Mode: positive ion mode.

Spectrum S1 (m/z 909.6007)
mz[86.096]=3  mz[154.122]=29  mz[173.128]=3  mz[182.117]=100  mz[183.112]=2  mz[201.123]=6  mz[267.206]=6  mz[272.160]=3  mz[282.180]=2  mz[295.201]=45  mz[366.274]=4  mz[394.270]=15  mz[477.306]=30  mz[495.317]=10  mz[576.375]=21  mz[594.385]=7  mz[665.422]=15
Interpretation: Unknown. It comes off at 278 s.

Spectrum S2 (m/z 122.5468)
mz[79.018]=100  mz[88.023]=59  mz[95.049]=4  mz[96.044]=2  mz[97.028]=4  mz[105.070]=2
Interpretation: Unknown. It comes off at 330 s.

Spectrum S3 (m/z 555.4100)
mz[86.096]=100[C5H12N+]  mz[140.068]=2  mz[170.154]=7[C10H20NO+]  mz[198.148]=13[C11H20NO2+]  mz[199.180]=10[C11H23N2O+]  mz[227.175]=6[C12H23N2O2+]  mz[245.185]=8[C12H25N2O3+]  mz[311.232]=15[C17H31N2O3+]
Interpretation: Ion C29H55N4O6+, likely [M+H]+ of C29H54N4O6; structure open. Class: Carboxylic acids and derivatives. (p = 0.99). It comes off at 276 s.

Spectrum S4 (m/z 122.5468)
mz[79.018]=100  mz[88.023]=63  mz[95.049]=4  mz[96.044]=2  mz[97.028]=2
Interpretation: No confident match or formula. It comes off at 310 s.

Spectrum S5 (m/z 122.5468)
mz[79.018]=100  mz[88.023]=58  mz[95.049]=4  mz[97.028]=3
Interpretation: No annotation. It comes off at 323 s.

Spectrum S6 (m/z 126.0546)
mz[80.050]=3[C5H6N+ (CH2O2 lost)]  mz[81.034]=1  mz[84.960]=10  mz[98.060]=3[C5H8NO+ (CO lost)]  mz[102.970]=3  mz[108.044]=20[C6H6NO+ (H2O lost)]  mz[120.981]=2  mz[126.055]=100[C6H8NO2+ (precursor)]
Interpretation: Ion C6H8NO2+, likely [M+H]+ of C6H7NO2; structure open. Class: Phenols. (p = 0.94). It comes off at 341 s.
Structure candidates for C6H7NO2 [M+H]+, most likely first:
4-aminobenzene-1,3-diol, Nc1ccc(O)cc1O: 0.07
4-Aminocatechol, Nc1ccc(O)c(O)c1: 0.07
3-aminobenzene-1,2-diol, Nc1cccc(O)c1O: 0.07
2-aminobenzene-1,3-diol, Nc1c(O)cccc1O: 0.05
aminohydroquinone, Nc1cc(O)ccc1O: 0.04
not listed: 0.70

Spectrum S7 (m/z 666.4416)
mz[86.096]=100[C5H12N+]  mz[116.070]=8[C5H10NO2+]  mz[184.133]=2  mz[229.154]=3  mz[297.216]=4  mz[325.211]=28[C17H29N2O4+]  mz[438.295]=21[C23H40N3O5+]
Interpretation: Ion C34H60N5O8+, likely [M+H]+ of C34H59N5O8; structure open. (p = 0.96). It comes off at 280 s.

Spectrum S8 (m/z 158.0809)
mz[84.044]=5[C4H6NO+ (C3H6O2 lost)]  mz[84.081]=4  mz[98.060]=5[C5H8NO+ (C2H4O2 lost)]  mz[102.091]=7[C5H12NO+ (C2O2 lost)]  mz[112.076]=100[C6H10NO+ (CH2O2 lost)]  mz[112.112]=3  mz[116.070]=36[C5H10NO2+ (C2H2O lost)]  mz[128.107]=4  mz[140.070]=7[C7H10NO2+ (H2O lost)]  mz[140.107]=2  mz[158.081]=19[C7H12NO3+ (precursor)]
Interpretation: C7H11NO3, seen as [M+H]+; assigned to N-acetylproline, CC(=O)N1CCCC1C(=O)O. Class: Carboxylic acids and derivatives. (p = 0.91). It comes off at 293 s.
Structure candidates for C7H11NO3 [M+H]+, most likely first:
N-acetylproline, CC(=O)N1CCCC1C(=O)O: 0.91
not listed: 0.09

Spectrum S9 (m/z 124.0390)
mz[80.049]=5[C5H6N+ (CO2 lost)]  mz[81.014]=1  mz[81.034]=1[C5H5O+ (HNCO lost)]  mz[96.044]=7[C5H6NO+ (CO lost)]  mz[109.052]=1  mz[112.039]=3  mz[124.039]=100[C6H6NO2+ (precursor)]
Interpretation: Composition C6H6NO2+; not identified further. Class: Pyridines and derivatives. (p = 1.00). It comes off at 327 s.

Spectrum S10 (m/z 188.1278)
mz[83.049]=2  mz[84.081]=5[C5H10N+]  mz[128.107]=11[C7H14NO+ (C2H4O2 lost)]  mz[152.107]=4  mz[170.117]=100[C9H16NO2+ (H2O lost)]  mz[188.128]=24[C9H18NO3+ (precursor)]
Interpretation: Composition C9H18NO3+; not identified further. (p = 0.97). It comes off at 395 s.
Structure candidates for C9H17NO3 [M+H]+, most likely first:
Hyacinthacine A4, CC1CCC2C(O)C(O)C(CO)N12: 0.32
not listed: 0.68

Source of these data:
Acquired on: Q Exactive
Material: coffee stain extract
Run type: standard
Method: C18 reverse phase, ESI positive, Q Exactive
Extract: methanol-water (1:1)
Project: phase2 1000 teeth
Tags: Teeth, Stains
